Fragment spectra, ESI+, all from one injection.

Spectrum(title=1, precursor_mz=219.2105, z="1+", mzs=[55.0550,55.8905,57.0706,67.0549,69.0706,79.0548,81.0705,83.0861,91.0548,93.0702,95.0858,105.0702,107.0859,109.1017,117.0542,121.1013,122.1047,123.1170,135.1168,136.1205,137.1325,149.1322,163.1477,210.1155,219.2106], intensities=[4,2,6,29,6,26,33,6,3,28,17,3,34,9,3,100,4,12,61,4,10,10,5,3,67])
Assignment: The ion is C16H27+. Eluted at 429 s.
Peaks: 219.2106: C16H27+ (precursor) | 163.1477: C12H19+ (loss of C4H8) | 149.1322: C11H17+ (loss of C5H10) | 137.1325: C10H17+ (loss of C6H10) | 135.1168: C10H15+ (loss of C6H12) | 123.1170: C9H15+ (loss of C7H12) | 121.1013: C9H13+ (loss of C7H14) | 109.1017: C8H13+ (loss of C8H14) | 107.0859: C8H11+ (loss of C8H16) | 95.0858: C7H11+ (loss of C9H16) | 93.0702: C7H9+ (loss of C9H18) | 83.0861: C6H11+ (loss of C10H16) | 81.0705: C6H9+ (loss of C10H18) | 79.0548: C6H7+ (loss of C10H20) | 69.0706: C5H9+ (loss of C11H18) | 67.0549: C5H7+ (loss of C11H20) | 57.0706: C4H9+ (loss of C12H18)

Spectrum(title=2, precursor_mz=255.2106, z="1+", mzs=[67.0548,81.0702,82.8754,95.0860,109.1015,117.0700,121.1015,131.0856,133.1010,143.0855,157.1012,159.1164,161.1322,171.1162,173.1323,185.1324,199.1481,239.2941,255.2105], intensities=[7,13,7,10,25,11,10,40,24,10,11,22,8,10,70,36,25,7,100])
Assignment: The ion is C19H27+. Eluted at 431 s.
Ranked candidates: 18-Norabieta-8,11,13-trien-4-ol, CC(C)c1ccc2c(c1)CCC1C(C)(O)CCCC21C as [M+H-H2O]+ 0.32 | C=C1CCCC2(C)c3ccc(C(C)C)cc3CCC12 as [M+H]+ 0.17 | CC1=CCC2(C)c3ccc(C(C)C)cc3CCC2C1 as [M+H]+ 0.04 | something else 0.47
Peaks: 255.2105: C19H27+ (precursor) | 199.1481: C15H19+ (loss of C4H8) | 185.1324: C14H17+ (loss of C5H10) | 173.1323: C13H17+ (loss of C6H10) | 171.1162: C13H15+ (loss of C6H12) | 161.1322: C12H17+ (loss of C7H10) | 159.1164: C12H15+ (loss of C7H12) | 157.1012: C12H13+ (loss of C7H14) | 143.0855: C11H11+ (loss of C8H16) | 133.1010: C10H13+ (loss of C9H14) | 131.0856: C10H11+ (loss of C9H16) | 121.1015: C9H13+ (loss of C10H14) | 117.0700: C9H9+ (loss of C10H18) | 109.1015: C8H13+ (loss of C11H14) | 95.0860: C7H11+ (loss of C12H16) | 81.0702: C6H9+ (loss of C13H18) | 67.0548: C5H7+ (loss of C14H20)

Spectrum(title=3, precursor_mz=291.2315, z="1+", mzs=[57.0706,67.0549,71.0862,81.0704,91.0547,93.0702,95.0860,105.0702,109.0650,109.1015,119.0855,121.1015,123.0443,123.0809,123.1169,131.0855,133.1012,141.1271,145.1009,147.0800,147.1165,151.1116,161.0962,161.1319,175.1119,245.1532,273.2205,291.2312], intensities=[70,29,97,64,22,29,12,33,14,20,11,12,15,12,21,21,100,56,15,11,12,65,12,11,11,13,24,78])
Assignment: The ion is C19H31O2+. Eluted at 433 s.
Peaks: 291.2312: C19H31O2+ (precursor) | 175.1119: C12H15O+ (loss of C7H16O) | 161.1319: C12H17+ (loss of C7H14O2) | 161.0962: C11H13O+ (loss of C8H18O) | 151.1116: C10H15O+ (loss of C9H16O) | 147.1165: C11H15+ (loss of C8H16O2) | 147.0800: C10H11O+ (loss of C9H20O) | 145.1009: C11H13+ (loss of C8H18O2) | 141.1271: C9H17O+ (loss of C10H14O) | 133.1012: C10H13+ (loss of C9H18O2) | 131.0855: C10H11+ (loss of C9H20O2) | 123.1169: C9H15+ (loss of C10H16O2) | 123.0809: C8H11O+ (loss of C11H20O) | 123.0443: C7H7O2+ (loss of C12H24) | 121.1015: C9H13+ (loss of C10H18O2) | 119.0855: C9H11+ (loss of C10H20O2) | 109.1015: C8H13+ (loss of C11H18O2) | 109.0650: C7H9O+ (loss of C12H22O) | 105.0702: C8H9+ (loss of C11H22O2) | 95.0860: C7H11+ (loss of C12H20O2) | 93.0702: C7H9+ (loss of C12H22O2) | 91.0547: C7H7+ | 81.0704: C6H9+ | 71.0862: C5H11+ | 67.0549: C5H7+ | 57.0706: C4H9+

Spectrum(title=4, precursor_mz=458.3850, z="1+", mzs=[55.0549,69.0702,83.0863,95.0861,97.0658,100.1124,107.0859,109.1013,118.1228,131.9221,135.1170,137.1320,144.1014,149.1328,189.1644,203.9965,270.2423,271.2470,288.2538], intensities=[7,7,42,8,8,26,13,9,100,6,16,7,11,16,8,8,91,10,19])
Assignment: C26H52NO5+; most likely C26H51NO5 as [M+H]+. No structure assigned. Eluted at 443 s.
Peaks: 288.2538: C16H34NO3+ (loss of C10H18O2) | 189.1644: C14H21+ | 149.1328: C11H17+ | 144.1014: C7H14NO2+ | 137.1320: C10H17+ | 135.1170: C10H15+ | 118.1228: C6H16NO+ | 109.1013: C8H13+ | 107.0859: C8H11+ | 100.1124: C6H14N+ | 97.0658: C6H9O+ | 95.0861: C7H11+ | 83.0863: C6H11+ | 69.0702: C5H9+ | 55.0549: C4H7+

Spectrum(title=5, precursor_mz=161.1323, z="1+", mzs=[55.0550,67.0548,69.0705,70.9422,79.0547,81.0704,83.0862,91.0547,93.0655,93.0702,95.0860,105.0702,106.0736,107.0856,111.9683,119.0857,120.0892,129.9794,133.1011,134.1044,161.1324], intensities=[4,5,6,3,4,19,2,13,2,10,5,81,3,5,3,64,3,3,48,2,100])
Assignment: The ion is C12H17+. Eluted at 448 s.
Peaks: 161.1324: C12H17+ (precursor) | 133.1011: C10H13+ (loss of C2H4) | 119.0857: C9H11+ (loss of C3H6) | 107.0856: C8H11+ (loss of C4H6) | 105.0702: C8H9+ (loss of C4H8) | 95.0860: C7H11+ (loss of C5H6) | 93.0702: C7H9+ (loss of C5H8) | 91.0547: C7H7+ (loss of C5H10) | 81.0704: C6H9+ (loss of C6H8) | 79.0547: C6H7+ (loss of C6H10) | 69.0705: C5H9+ (loss of C7H8) | 67.0548: C5H7+ (loss of C7H10) | 55.0550: C4H7+ (loss of C8H10)

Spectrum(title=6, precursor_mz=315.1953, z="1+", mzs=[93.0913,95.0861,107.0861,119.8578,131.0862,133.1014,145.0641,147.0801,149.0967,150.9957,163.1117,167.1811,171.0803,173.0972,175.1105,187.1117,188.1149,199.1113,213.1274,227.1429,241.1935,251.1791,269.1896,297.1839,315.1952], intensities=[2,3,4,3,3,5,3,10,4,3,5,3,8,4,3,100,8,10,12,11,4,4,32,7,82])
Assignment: [M+H]+ of 1,4a-dimethyl-9-oxo-7-propan-2-yl-3,4,10,10a-tetrahydro-2H-phenanthrene-1-carboxylic acid (C20H26O3); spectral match. CC(C)c1ccc2c(c1)C(=O)CC1C(C)(C(=O)O)CCCC21C. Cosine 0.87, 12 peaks. Eluted at 456 s.
Peaks: 315.1952: C20H27O3+ (precursor) | 269.1896: C19H25O+ (loss of CH2O2) | 251.1791: C19H23+ (loss of CH2O2 + H2O) | 227.1429: C16H19O+ (loss of C4H8O2) | 213.1274: C15H17O+ (loss of C5H10O2) | 199.1113: C14H15O+ (loss of C6H12O2) | 187.1117: C13H15O+ (loss of C7H12O2) | 173.0972: C12H13O+ (loss of C8H14O2) | 171.0803: C12H11O+ (loss of C8H16O2) | 147.0801: C10H11O+ (loss of C10H16O2) | 145.0641: C10H9O+ (loss of C10H18O2) | 131.0862: C10H11+ (loss of C10H16O3)

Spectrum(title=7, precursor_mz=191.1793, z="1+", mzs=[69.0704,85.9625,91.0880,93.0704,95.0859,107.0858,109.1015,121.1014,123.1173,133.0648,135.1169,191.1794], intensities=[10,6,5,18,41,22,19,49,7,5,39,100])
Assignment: The ion is C14H23+. Eluted at 460 s.
Peaks: 191.1794: C14H23+ (precursor) | 135.1169: C10H15+ (loss of C4H8) | 123.1173: C9H15+ (loss of C5H8) | 121.1014: C9H13+ (loss of C5H10) | 109.1015: C8H13+ (loss of C6H10) | 107.0858: C8H11+ (loss of C6H12) | 95.0859: C7H11+ (loss of C7H12) | 93.0704: C7H9+ (loss of C7H14) | 69.0704: C5H9+ (loss of C9H14)

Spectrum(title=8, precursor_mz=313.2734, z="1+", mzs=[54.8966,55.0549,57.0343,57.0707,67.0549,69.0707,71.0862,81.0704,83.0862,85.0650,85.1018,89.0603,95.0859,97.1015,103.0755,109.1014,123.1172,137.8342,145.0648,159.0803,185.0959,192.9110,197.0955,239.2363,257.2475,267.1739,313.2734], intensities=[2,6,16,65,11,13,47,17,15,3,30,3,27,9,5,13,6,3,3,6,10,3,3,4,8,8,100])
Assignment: Lipid MG 16:0 (C19H38O4, [M+H-H2O]+); chains and positions are not fixed. Eluted at 463 s.
Peaks: 313.2734: C19H37O3+ (precursor) | 257.2475: C16H33O2+ (loss of C3H4O) | 123.1172: C9H15+ (loss of C10H22O3) | 109.1014: C8H13+ | 103.0755: C5H11O2+ | 97.1015: C7H13+ | 95.0859: C7H11+ | 85.1018: C6H13+ | 85.0650: C5H9O+ | 83.0862: C6H11+ | 81.0704: C6H9+ | 71.0862: C5H11+ | 69.0707: C5H9+ | 67.0549: C5H7+ | 57.0707: C4H9+ | 57.0343: C3H5O+ | 55.0549: C4H7+

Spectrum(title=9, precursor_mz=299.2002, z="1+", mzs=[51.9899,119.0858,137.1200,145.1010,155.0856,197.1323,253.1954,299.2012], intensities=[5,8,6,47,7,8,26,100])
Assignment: The ion is C20H27O2+. Eluted at 511 s.
Peaks: 299.2012: C20H27O2+ (precursor) | 253.1954: C19H25+ (loss of CH2O2) | 197.1323: C15H17+ (loss of C5H10O2) | 155.0856: C12H11+ (loss of C8H16O2) | 145.1010: C11H13+ (loss of C9H14O2) | 119.0858: C9H11+ (loss of C11H16O2)

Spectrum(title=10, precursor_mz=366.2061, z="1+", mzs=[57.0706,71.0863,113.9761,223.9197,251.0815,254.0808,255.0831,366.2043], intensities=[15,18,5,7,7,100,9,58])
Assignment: Unassigned. Eluted at 540 s.

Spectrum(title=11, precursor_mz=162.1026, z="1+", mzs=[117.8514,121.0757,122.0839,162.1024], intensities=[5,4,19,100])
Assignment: C9H12N3+; most likely C9H11N3 as [M+H]+. No structure assigned. Eluted at 704 s.
Peaks: 162.1024: C9H12N3+ (precursor) | 122.0839: C7H10N2+• | 121.0757: C7H9N2+ (loss of C2H3N)

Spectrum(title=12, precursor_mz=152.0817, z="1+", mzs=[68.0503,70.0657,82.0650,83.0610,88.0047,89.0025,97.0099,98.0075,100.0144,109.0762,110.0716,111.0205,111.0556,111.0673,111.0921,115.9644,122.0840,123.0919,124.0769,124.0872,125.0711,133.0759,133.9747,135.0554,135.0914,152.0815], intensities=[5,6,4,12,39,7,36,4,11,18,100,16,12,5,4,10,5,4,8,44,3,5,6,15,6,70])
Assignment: The ion is C7H10N3O+. Eluted at 705 s.
Ranked candidates for C7H11N3O2 [M+H-H2O]+: 3-amino-4-(1H-imidazol-5-yl)butanoic acid, NC(CC(=O)O)Cc1cnc[nH]1 0.30 | 1-Methyl-L-histidine, Cn1cnc(CC(N)C(=O)O)c1 0.04 | something else 0.66
Peaks: 152.0815: C7H10N3O+ (precursor) | 135.0554: C7H7N2O+ (loss of NH3) | 124.0872: C6H10N3+ (loss of CO) | 111.0556: C5H7N2O+ (loss of C2H3N) | 110.0716: C5H8N3+ (loss of C2H2O) | 109.0762: C6H9N2+ (loss of HNCO) | 83.0610: C4H7N2+ (loss of C3H3NO) | 82.0650: C5H8N+ (loss of C2H2N2O) | 70.0657: C4H8N+ (loss of C3H2N2O) | 68.0503: C4H6N+ (loss of C3H4N2O)

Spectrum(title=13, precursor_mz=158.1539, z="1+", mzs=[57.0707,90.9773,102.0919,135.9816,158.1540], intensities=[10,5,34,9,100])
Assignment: C9H20NO+; most likely C9H19NO as [M+H]+. No structure assigned. Eluted at 705 s.
Ranked candidates for C9H19NO [M+H]+: N,N-dibutylformamide, CCCCN(C=O)CCCC 0.38 | N-tert-butyl-2,2-dimethylpropanamide, CC(C)(C)NC(=O)C(C)(C)C 0.06 | something else 0.56
Peaks: 158.1540: C9H20NO+ (precursor) | 102.0919: C5H12NO+ (loss of C4H8) | 57.0707: C4H9+ (loss of C5H11NO)

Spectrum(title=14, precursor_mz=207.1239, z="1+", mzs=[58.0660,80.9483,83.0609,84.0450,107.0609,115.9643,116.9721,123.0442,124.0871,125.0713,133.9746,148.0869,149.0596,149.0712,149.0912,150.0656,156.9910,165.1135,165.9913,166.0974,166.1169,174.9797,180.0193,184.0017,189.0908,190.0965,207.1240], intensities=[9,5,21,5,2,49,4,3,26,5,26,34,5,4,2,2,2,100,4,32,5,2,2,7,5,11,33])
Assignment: The ion is C10H15N4O+. Eluted at 706 s.
Peaks: 207.1240: C10H15N4O+ (precursor) | 166.0974: C8H12N3O+ (loss of C2H3N) | 165.1135: C8H13N4+ (loss of C2H2O) | 148.0869: C8H10N3+ (loss of C2H5NO) | 125.0713: C6H9N2O+ (loss of C4H6N2) | 124.0871: C6H10N3+ (loss of C4H5NO) | 84.0450: C4H6NO+ (loss of C6H9N3) | 83.0609: C4H7N2+ (loss of C6H8N2O) | 58.0660: C3H8N+ (loss of C7H7N3O)

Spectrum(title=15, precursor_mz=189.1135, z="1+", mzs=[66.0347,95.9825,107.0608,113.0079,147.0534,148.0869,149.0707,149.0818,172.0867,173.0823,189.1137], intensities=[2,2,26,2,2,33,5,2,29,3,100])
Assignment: The ion is C10H13N4+. Eluted at 706 s.
Peaks: 189.1137: C10H13N4+ (precursor) | 173.0823: C9H9N4+ (loss of CH4) | 172.0867: C10H10N3+ (loss of NH3) | 149.0818: C7H9N4+ (loss of C3H4) | 148.0869: C8H10N3+ (loss of C2H3N) | 107.0608: C6H7N2+ (loss of C4H6N2) | 66.0347: C4H4N+ (loss of C6H9N3)

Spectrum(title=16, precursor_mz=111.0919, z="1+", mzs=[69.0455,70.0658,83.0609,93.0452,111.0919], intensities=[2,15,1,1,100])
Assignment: The ion is C6H11N2+. Eluted at 708 s.
Peaks: 111.0919: C6H11N2+ (precursor) | 83.0609: C4H7N2+ (loss of C2H4) | 70.0658: C4H8N+ (loss of C2H3N) | 69.0455: C3H5N2+ (loss of C3H6)

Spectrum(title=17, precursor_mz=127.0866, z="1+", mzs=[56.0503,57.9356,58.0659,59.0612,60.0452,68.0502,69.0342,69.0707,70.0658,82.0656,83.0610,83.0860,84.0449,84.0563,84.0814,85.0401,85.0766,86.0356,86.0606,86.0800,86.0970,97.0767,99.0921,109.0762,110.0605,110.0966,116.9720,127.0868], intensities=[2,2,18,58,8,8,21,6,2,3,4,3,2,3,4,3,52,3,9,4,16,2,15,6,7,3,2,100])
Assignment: C6H11N2O+; most likely C6H10N2O as [M+H]+. No structure assigned. Eluted at 708 s.
Ranked candidates for C6H10N2O [M+H]+: 2,4-dimethyl-4,5-dihydro-1H-pyrimidin-6-one, CC1=NC(C)CC(=O)N1 0.45 | 2-methyl-1,4,5,6-tetrahydro-1,3-diazepin-7-one, CC1=NCCCC(=O)N1 0.06 | something else 0.49
Peaks: 127.0868: C6H11N2O+ (precursor) | 110.0605: C6H8NO+ (loss of NH3) | 109.0762: C6H9N2+ (loss of H2O) | 99.0921: C5H11N2+ (loss of CO) | 86.0606: C4H8NO+ (loss of C2H3N) | 85.0766: C4H9N2+ (loss of C2H2O) | 85.0401: C3H5N2O+ (loss of C3H6) | 84.0814: C5H10N+ (loss of HNCO) | 83.0610: C4H7N2+ (loss of C2H4O) | 82.0656: C5H8N+ (loss of CH3NO) | 69.0707: C5H9+ (loss of CH2N2O) | 69.0342: C4H5O+ (loss of C2H6N2) | 68.0502: C4H6N+ (loss of C2H5NO) | 60.0452: C2H6NO+ (loss of C4H5N) | 59.0612: C2H7N2+ (loss of C4H4O) | 58.0659: C3H8N+ (loss of C3H3NO)

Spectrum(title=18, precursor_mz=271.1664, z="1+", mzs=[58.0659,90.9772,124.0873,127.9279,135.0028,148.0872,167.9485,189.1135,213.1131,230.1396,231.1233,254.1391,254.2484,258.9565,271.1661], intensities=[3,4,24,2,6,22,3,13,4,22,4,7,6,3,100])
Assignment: The ion is C14H19N6+. This ion alone may not settle the call. Eluted at 710 s.
Peaks: 271.1661: C14H19N6+ (precursor) | 230.1396: C12H16N5+ (loss of C2H3N) | 213.1131: C12H13N4+ (loss of C2H6N2) | 189.1135: C10H13N4+ (loss of C4H6N2) | 148.0872: C8H10N3+ (loss of C6H9N3) | 124.0873: C6H10N3+ (loss of C8H9N3) | 58.0659: C3H8N+

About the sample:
Mass spectrometer: Q Exactive
This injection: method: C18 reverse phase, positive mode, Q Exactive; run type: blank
Title: ONR Primary - Stool and Plasma
